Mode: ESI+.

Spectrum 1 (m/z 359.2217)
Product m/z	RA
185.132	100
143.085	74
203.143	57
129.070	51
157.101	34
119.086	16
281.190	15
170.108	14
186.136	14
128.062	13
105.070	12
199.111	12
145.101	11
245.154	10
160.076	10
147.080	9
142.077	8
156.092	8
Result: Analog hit: Tulipinolide | C=C1C(=O)OC2C=C(C)CCC=C(C)CC(OC(C)=O)C12 | [M+H]+ | delta +68.0626 | +C5H8. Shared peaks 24, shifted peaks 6. Formula C22H30O4, [M+H]+. The formula is firmer than the structure. RT = 8.2 min

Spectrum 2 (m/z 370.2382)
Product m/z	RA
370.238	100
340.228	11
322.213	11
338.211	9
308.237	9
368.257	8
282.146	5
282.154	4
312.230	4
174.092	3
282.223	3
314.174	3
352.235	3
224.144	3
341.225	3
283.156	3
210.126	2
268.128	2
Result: No confident match or formula. RT = 8.3 min

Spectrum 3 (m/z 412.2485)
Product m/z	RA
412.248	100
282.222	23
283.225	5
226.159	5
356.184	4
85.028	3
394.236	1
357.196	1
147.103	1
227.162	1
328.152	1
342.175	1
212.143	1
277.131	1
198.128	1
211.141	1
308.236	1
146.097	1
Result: Formula C25H33NO4 ([M+H]+), rings plus double bonds: 10. No structure assigned. RT = 8.2 min

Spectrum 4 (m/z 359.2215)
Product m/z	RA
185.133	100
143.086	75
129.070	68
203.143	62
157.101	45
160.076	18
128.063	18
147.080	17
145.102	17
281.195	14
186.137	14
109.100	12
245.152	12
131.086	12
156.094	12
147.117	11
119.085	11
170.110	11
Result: Ion formula C22H31O4+; adduct and structure open. Likely class: Prenol lipids. RT = 8.3 min

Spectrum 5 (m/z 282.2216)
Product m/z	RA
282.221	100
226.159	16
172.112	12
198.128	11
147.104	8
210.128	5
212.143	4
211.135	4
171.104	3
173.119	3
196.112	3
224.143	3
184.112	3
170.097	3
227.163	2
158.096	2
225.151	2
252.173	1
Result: Ion formula C20H28N+; adduct and structure open. Co-elutes with scan 3, which gives this ion as a fragment: possibly formed in the source. RT = 8.3 min

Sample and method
Source: Dictyotales
Mass spectrometer: UHPLC-ESI-MS qTof
Preparation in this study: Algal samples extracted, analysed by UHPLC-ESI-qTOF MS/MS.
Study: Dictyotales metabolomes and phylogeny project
